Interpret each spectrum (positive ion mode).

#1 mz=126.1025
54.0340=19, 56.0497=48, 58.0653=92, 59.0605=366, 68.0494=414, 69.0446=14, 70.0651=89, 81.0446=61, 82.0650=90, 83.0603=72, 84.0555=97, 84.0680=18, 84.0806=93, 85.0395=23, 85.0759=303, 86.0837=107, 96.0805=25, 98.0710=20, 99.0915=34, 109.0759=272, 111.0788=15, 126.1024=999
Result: Ion formula C6H12N3+; adduct and structure open. Estimated probability 1.00. It comes off at 1.0 min.
Peak formulas, by exact mass: 54.0340 C3H4N+ loss of C3H8N2; 56.0497 C3H6N+ loss of C3H6N2; 58.0653 C3H8N+ loss of C3H4N2; 59.0605 C2H7N2+ loss of C4H5N; 68.0494 C4H6N+ loss of C2H6N2; 70.0651 C4H8N+ loss of C2H4N2; 81.0446 C4H5N2+ loss of C2H7N; 82.0650 C5H8N+ loss of CH4N2; 83.0603 C4H7N2+ loss of C2H5N; 84.0555 C3H6N3+ loss of C3H6; 84.0806 C5H10N+ loss of CH2N2; 85.0759 C4H9N2+ loss of C2H3N; 98.0710 C4H8N3+ loss of C2H4; 99.0915 C5H11N2+ loss of HCN; 109.0759 C6H9N2+ loss of NH3; 126.1024 precursor

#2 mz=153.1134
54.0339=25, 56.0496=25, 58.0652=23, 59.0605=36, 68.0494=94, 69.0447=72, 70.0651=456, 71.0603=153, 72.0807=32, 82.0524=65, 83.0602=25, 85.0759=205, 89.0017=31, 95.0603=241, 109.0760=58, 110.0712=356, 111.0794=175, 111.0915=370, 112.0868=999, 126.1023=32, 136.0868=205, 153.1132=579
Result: Ion formula C7H13N4+; adduct and structure open. Estimated probability 0.99. It comes off at 1.0 min.
Peak formulas, by exact mass: 68.0494 C4H6N+ loss of C3H7N3; 69.0447 C3H5N2+ loss of C4H8N2; 70.0651 C4H8N+ loss of C3H5N3; 71.0603 C3H7N2+ loss of C4H6N2; 85.0759 C4H9N2+ loss of C3H4N2; 95.0603 C5H7N2+ loss of C2H6N2; 109.0760 C6H9N2+ loss of CH4N2; 110.0712 C5H8N3+ loss of C2H5N; 111.0915 C6H11N2+ loss of CH2N2; 112.0868 C5H10N3+ loss of C2H3N; 136.0868 C7H10N3+ loss of NH3; 153.1132 precursor

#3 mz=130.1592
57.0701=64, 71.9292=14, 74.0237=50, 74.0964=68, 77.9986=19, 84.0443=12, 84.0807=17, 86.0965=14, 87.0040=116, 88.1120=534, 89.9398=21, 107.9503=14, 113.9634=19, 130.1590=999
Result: Ion formula C8H20N+; adduct and structure open. Class: Organonitrogen compounds. Estimated probability 1.00. It comes off at 1.1 min.
Peak formulas, by exact mass: 57.0701 C4H9+ loss of C4H11N; 74.0964 C4H12N+ loss of C4H8; 88.1120 C5H14N+ loss of C3H6; 130.1590 precursor

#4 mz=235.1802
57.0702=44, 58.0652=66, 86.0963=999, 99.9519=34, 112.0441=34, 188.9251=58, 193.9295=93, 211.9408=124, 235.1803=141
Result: C14H23N2O+; most likely C14H22N2O as [M+H]+. No structure assigned. Class: Benzene and substituted derivatives. Estimated probability 0.94. It comes off at 1.1 min.
Peak formulas, by exact mass: 57.0702 C4H9+; 58.0652 C3H8N+; 86.0963 C5H12N+; 235.1803 precursor

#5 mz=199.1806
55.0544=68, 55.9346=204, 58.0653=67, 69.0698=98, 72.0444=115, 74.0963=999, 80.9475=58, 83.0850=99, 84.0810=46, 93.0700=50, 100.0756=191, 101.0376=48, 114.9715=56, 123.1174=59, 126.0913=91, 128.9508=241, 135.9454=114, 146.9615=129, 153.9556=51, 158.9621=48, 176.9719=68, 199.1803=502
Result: C11H23N2O+; most likely C11H22N2O as [M+H]+. No structure assigned. Estimated probability 0.95. It comes off at 1.2 min.
Structure candidates for C11H22N2O [M+H]+, most likely first: 3-cyclohexyl-1,1-diethylurea, CCN(CC)C(=O)NC1CCCCC1 (0.31); none of these (0.69)
Peak formulas, by exact mass: 55.0544 C4H7+; 58.0653 C3H8N+; 69.0698 C5H9+; 72.0444 C3H6NO+; 74.0963 C4H12N+; 83.0850 C6H11+; 84.0810 C5H10N+; 93.0700 C7H9+; 100.0756 C5H10NO+ loss of C6H13N; 123.1174 C9H15+ loss of C2H8N2O; 126.0913 C7H12NO+ loss of C4H11N; 199.1803 precursor

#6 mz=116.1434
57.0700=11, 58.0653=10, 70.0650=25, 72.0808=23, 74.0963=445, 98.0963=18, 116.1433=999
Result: C7H18N+; most likely C7H17N as [M+H]+. No structure assigned. Class: Organonitrogen compounds. Estimated probability 0.97. It comes off at 1.3 min.
Structure candidates for C7H17N [M+H]+, most likely first: N,N-diethylpropan-2-amine, CCN(CC)C(C)C (0.10); CCCN(CC)CC (0.06); none of these (0.84)
Peak formulas, by exact mass: 72.0808 C4H10N+ loss of C3H8; 74.0963 C4H12N+ loss of C3H6; 116.1433 precursor

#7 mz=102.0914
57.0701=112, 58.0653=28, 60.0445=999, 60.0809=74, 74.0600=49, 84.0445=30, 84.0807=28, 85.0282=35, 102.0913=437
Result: Ion formula C5H12NO+; adduct and structure open. Estimated probability 1.00. It comes off at 1.6 min.
Peak formulas, by exact mass: 57.0701 C4H9+ loss of CH3NO; 60.0445 C2H6NO+ loss of C3H6; 60.0809 C3H10N+ loss of C2H2O; 74.0600 C3H8NO+ loss of C2H4; 102.0913 precursor

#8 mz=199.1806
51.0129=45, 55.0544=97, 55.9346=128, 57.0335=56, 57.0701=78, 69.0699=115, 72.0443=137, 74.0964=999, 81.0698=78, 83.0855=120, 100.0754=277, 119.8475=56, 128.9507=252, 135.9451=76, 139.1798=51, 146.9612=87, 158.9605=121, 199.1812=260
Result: C11H23N2O+; most likely C11H22N2O as [M+H]+. No structure assigned. Estimated probability 0.91. It comes off at 1.8 min.
Structure candidates for C11H22N2O [M+H]+, most likely first: 3-cyclohexyl-1,1-diethylurea, CCN(CC)C(=O)NC1CCCCC1 (0.20); none of these (0.80)
Peak formulas, by exact mass: 55.0544 C4H7+; 57.0335 C3H5O+; 57.0701 C4H9+; 69.0699 C5H9+; 72.0443 C3H6NO+; 74.0964 C4H12N+; 81.0698 C6H9+; 83.0855 C6H11+; 100.0754 C5H10NO+ loss of C6H13N; 199.1812 precursor

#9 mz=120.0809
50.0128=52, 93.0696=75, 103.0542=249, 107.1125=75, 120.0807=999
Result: Ion formula C8H10N+; adduct and structure open. Estimated probability 1.00. It comes off at 1.9 min.
Peak formulas, by exact mass: 93.0696 C7H9+ loss of HCN; 103.0542 C8H7+ loss of NH3; 120.0807 precursor

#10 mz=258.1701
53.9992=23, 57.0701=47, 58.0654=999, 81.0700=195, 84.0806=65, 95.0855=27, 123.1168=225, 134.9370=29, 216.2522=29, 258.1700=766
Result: C13H24NO4+; most likely C13H23NO4 as [M+H]+. No structure assigned. Estimated probability 0.99. It comes off at 3.2 min.
Structure candidates for C13H23NO4 [M+H]+, most likely first: 4-oxo-4-(2,2,6,6-tetramethylpiperidin-4-yl)oxybutanoic acid, CC1(C)CC(OC(=O)CCC(=O)O)CC(C)(C)N1 (0.39); COC(=O)CC(=O)OC1CC(C)(C)NC(C)(C)C1 (0.07); none of these (0.54)
Peak formulas, by exact mass: 57.0701 C4H9+; 58.0654 C3H8N+; 81.0700 C6H9+; 84.0806 C5H10N+; 123.1168 C9H15+; 258.1700 precursor

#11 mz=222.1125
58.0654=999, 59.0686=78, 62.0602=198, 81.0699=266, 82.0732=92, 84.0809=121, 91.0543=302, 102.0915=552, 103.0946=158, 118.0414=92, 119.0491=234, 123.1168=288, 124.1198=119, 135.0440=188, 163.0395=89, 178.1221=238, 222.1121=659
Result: Ion formula C12H16NO3+; adduct and structure open. Estimated probability 0.94. It comes off at 3.4 min.
Peak formulas, by exact mass: 58.0654 C3H8N+; 62.0602 C2H8NO+; 81.0699 C6H9+; 84.0809 C5H10N+; 91.0543 C7H7+; 102.0915 C5H12NO+; 119.0491 C8H7O+; 123.1168 C9H15+ loss of C3HNO3; 135.0440 C8H7O2+ loss of C4H9NO; 163.0395 C9H7O3+ loss of C3H9N; 178.1221 C11H16NO+ loss of CO2; 222.1121 precursor

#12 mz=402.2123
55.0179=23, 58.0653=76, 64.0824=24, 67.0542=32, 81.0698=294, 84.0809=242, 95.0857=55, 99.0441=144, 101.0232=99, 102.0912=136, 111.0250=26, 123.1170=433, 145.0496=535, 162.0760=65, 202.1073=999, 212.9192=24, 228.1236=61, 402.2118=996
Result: C19H32NO8+; most likely C19H31NO8 as [M+H]+. No structure assigned. Estimated probability 0.96. It comes off at 3.5 min.
Structure candidates for C19H31NO8 [M+H]+, most likely first: CC1(C)CC(OC(=O)CCC(=O)O)CC(C)(C)N1CCOC(=O)CCC(=O)O (in silico) (0.22); none of these (0.78)
Peak formulas, by exact mass: 58.0653 C3H8N+; 81.0698 C6H9+; 84.0809 C5H10N+; 95.0857 C7H11+; 99.0441 C5H7O2+; 101.0232 C4H5O3+; 102.0912 C5H12NO+; 123.1170 C9H15+; 145.0496 C6H9O4+; 162.0760 C6H12NO4+; 202.1073 C9H16NO4+; 402.2118 precursor

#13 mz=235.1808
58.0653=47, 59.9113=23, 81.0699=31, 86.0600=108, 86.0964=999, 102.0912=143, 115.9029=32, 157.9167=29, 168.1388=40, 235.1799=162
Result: C14H23N2O+; most likely C14H22N2O as [M+H]+. No structure assigned. Estimated probability 0.98. It comes off at 3.6 min.
Peak formulas, by exact mass: 58.0653 C3H8N+; 86.0600 C4H8NO+; 86.0964 C5H12N+; 102.0912 C5H12NO+; 235.1799 precursor

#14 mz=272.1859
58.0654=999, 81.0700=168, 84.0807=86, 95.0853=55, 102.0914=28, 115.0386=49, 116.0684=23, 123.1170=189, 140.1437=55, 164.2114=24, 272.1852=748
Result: C14H26NO4+; most likely C14H25NO4 as [M+H]+. No structure assigned. Estimated probability 0.97. It comes off at 3.8 min.
Structure candidates for C14H25NO4 [M+H]+, most likely first: COC(=O)CCC(=O)OC1CC(C)(C)NC(C)(C)C1 (0.25); CC1(C)CC(OC(=O)CCCC(=O)O)CC(C)(C)N1 (0.23); CC(CC(=O)OC1CC(C)(C)NC(C)(C)C1)C(=O)O (0.04); none of these (0.48)
Peak formulas, by exact mass: 58.0654 C3H8N+; 81.0700 C6H9+; 84.0807 C5H10N+; 95.0853 C7H11+; 115.0386 C5H7O3+; 123.1170 C9H15+; 140.1437 C9H18N+; 272.1852 precursor

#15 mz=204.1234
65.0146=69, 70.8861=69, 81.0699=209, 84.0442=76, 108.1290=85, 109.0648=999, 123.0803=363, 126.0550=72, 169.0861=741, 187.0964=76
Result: C9H18NO4+; most likely C9H14O4 as [M+NH4]+. No structure assigned. Estimated probability 0.95. It comes off at 3.8 min.
Structure candidates for C9H14O4 [M+NH4]+, most likely first: 3-(2,2-dimethyl-5-oxooxolan-3-yl)propanoic acid, CC1(C)OC(=O)CC1CCC(=O)O (0.06); 3-hydroxy-5,5-dimethyl-3-(2-oxopropyl)oxolan-2-one, CC(=O)CC1(O)CC(C)(C)OC1=O (0.04); none of these (0.90)
Peak formulas, by exact mass: 81.0699 C6H9+; 109.0648 C7H9O+ loss of C2H9NO3; 123.0803 C8H11O+ loss of CH7NO3; 169.0861 C9H13O3+ loss of H2O + NH3; 187.0964 C9H15O4+ loss of NH3

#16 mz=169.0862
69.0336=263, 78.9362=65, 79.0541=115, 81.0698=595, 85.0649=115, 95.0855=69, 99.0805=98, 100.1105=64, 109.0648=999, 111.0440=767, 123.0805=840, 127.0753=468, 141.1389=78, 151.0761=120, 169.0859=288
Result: C9H13O3+; most likely C9H12O3 as [M+H]+. No structure assigned. Estimated probability 0.96. It comes off at 4.0 min.
Structure candidates for C9H12O3 [M+H]+, most likely first: 3-methyl-2-(3-oxobutyl)-2H-furan-5-one, CC(=O)CCC1OC(=O)C=C1C (0.40); 3,5-dimethyl-5-(2-oxopropyl)furan-2-one, CC(=O)CC1(C)C=C(C)C(=O)O1 (0.10); CC(=O)CCC1=C(C)COC1=O (in silico) (0.05); none of these (0.45)
Peak formulas, by exact mass: 69.0336 C4H5O+; 79.0541 C6H7+ loss of C3H6O3; 81.0698 C6H9+ loss of C3H4O3; 85.0649 C5H9O+ loss of C4H4O2; 95.0855 C7H11+ loss of C2H2O3; 99.0805 C6H11O+ loss of C3H2O2; 109.0648 C7H9O+ loss of C2H4O2; 111.0440 C6H7O2+ loss of C3H6O; 123.0805 C8H11O+ loss of CH2O2; 127.0753 C7H11O2+ loss of C2H2O; 169.0859 precursor

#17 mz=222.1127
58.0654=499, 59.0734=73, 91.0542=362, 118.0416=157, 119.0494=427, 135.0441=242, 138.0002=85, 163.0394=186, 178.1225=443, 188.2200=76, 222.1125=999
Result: Ion formula C12H16NO3+; adduct and structure open. Estimated probability 1.00. It comes off at 4.0 min.
Peak formulas, by exact mass: 58.0654 C3H8N+; 91.0542 C7H7+; 118.0416 C8H6O+•; 119.0494 C8H7O+; 135.0441 C8H7O2+ loss of C4H9NO; 163.0394 C9H7O3+ loss of C3H9N; 178.1225 C11H16NO+ loss of CO2; 222.1125 precursor

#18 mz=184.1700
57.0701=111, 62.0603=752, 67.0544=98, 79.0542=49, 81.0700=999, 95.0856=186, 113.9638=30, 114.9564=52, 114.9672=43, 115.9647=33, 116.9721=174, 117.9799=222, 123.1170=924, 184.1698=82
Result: Ion formula C11H22NO+; adduct and structure open. Estimated probability 0.99. It comes off at 4.1 min.
Peak formulas, by exact mass: 57.0701 C4H9+; 62.0603 C2H8NO+; 67.0544 C5H7+; 79.0542 C6H7+; 81.0700 C6H9+; 95.0856 C7H11+ loss of C4H11NO; 123.1170 C9H15+ loss of C2H7NO; 184.1698 precursor

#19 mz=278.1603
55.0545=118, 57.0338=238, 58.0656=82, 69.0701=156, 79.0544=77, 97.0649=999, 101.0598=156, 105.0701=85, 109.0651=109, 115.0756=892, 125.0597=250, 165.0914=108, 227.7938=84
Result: C12H24NO6+; most likely C12H20O6 as [M+NH4]+. No structure assigned. Estimated probability 0.90. It comes off at 4.2 min.
Peak formulas, by exact mass: 55.0545 C4H7+; 57.0338 C3H5O+; 69.0701 C5H9+; 79.0544 C6H7+; 97.0649 C6H9O+; 101.0598 C5H9O2+; 105.0701 C8H9+; 109.0651 C7H9O+; 115.0756 C6H11O2+; 125.0597 C7H9O2+; 165.0914 C10H13O2+

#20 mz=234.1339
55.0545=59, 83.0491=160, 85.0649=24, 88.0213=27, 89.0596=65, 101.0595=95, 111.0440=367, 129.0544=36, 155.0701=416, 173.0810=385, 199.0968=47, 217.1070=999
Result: Ion formula C10H20NO5+; adduct and structure open. Estimated probability 1.00. It comes off at 4.4 min.
Peak formulas, by exact mass: 55.0545 C4H7+; 83.0491 C5H7O+; 89.0596 C4H9O2+; 101.0595 C5H9O2+; 111.0440 C6H7O2+; 155.0701 C8H11O3+ loss of C2H9NO2; 173.0810 C8H13O4+ loss of C2H7NO; 199.0968 C10H15O4+ loss of H2O + NH3; 217.1070 C10H17O5+ loss of NH3

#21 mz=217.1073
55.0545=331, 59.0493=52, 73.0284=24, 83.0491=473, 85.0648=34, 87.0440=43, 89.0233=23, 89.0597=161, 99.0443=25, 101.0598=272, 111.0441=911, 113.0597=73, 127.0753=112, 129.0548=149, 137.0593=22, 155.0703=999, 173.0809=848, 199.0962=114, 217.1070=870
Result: Ion formula C10H17O5+; adduct and structure open. Estimated probability 0.90. It comes off at 4.5 min.
Peak formulas, by exact mass: 55.0545 C4H7+; 59.0493 C3H7O+; 83.0491 C5H7O+; 87.0440 C4H7O2+; 89.0597 C4H9O2+; 101.0598 C5H9O2+; 111.0441 C6H7O2+; 113.0597 C6H9O2+; 127.0753 C7H11O2+ loss of C3H6O3; 129.0548 C6H9O3+ loss of C4H8O2; 155.0703 C8H11O3+ loss of C2H6O2; 173.0809 C8H13O4+ loss of C2H4O; 199.0962 C10H15O4+ loss of H2O; 217.1070 precursor

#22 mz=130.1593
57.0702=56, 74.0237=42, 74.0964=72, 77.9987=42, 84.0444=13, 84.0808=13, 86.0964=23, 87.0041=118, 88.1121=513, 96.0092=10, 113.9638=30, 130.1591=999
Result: Ion formula C8H20N+; adduct and structure open. Estimated probability 1.00. It comes off at 4.5 min.
Peak formulas, by exact mass: 57.0702 C4H9+ loss of C4H11N; 74.0964 C4H12N+ loss of C4H8; 86.0964 C5H12N+ loss of C3H8; 88.1121 C5H14N+ loss of C3H6; 130.1591 precursor

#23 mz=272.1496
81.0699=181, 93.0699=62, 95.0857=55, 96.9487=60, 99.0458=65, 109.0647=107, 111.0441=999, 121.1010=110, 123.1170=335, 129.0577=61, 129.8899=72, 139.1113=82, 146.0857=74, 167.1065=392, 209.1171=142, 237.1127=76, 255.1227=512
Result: C13H22NO5+; most likely C13H18O5 as [M+NH4]+. No structure assigned. Estimated probability 0.94. It comes off at 4.6 min.
Peak formulas, by exact mass: 81.0699 C6H9+; 93.0699 C7H9+; 95.0857 C7H11+; 109.0647 C7H9O+; 111.0441 C6H7O2+; 121.1010 C9H13+; 123.1170 C9H15+; 139.1113 C9H15O+; 167.1065 C10H15O2+; 209.1171 C12H17O3+ loss of CH5NO2; 255.1227 C13H19O5+ loss of NH3

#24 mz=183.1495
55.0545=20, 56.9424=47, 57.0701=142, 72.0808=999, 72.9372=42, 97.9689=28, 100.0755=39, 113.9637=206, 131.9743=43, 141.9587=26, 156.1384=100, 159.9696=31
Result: C10H19N2O+; most likely C10H18N2O as [M+H]+. No structure assigned. Estimated probability 0.97. It comes off at 5.2 min.
Peak formulas, by exact mass: 57.0701 C4H9+; 72.0808 C4H10N+; 156.1384 C9H18NO+ loss of HCN

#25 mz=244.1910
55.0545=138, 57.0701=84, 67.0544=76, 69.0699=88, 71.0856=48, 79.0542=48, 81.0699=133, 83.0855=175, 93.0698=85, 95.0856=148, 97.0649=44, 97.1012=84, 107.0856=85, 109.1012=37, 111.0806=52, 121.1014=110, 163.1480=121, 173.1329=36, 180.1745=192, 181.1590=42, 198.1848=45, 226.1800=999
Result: C13H26NO3+; most likely C13H25NO3 as [M+H]+. No structure assigned. Estimated probability 0.97. It comes off at 5.5 min.
Structure candidates for C13H25NO3 [M+H]+, most likely first: 13-amino-13-oxotridecanoic acid, NC(=O)CCCCCCCCCCCC(=O)O (in silico) (0.21); none of these (0.79)
Peak formulas, by exact mass: 55.0545 C4H7+; 57.0701 C4H9+; 67.0544 C5H7+; 69.0699 C5H9+; 71.0856 C5H11+; 79.0542 C6H7+; 81.0699 C6H9+; 83.0855 C6H11+; 93.0698 C7H9+; 95.0856 C7H11+; 97.0649 C6H9O+; 97.1012 C7H13+; 107.0856 C8H11+; 111.0806 C7H11O+; 121.1014 C9H13+; 163.1480 C12H19+ loss of CH7NO3; 180.1745 C12H22N+ loss of CH2O2 + H2O; 181.1590 C12H21O+ loss of CH5NO2; 198.1848 C12H24NO+ loss of CH2O2; 226.1800 C13H24NO2+ loss of H2O

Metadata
MS platform: Q Exactive
Run details: run type: blank
Project: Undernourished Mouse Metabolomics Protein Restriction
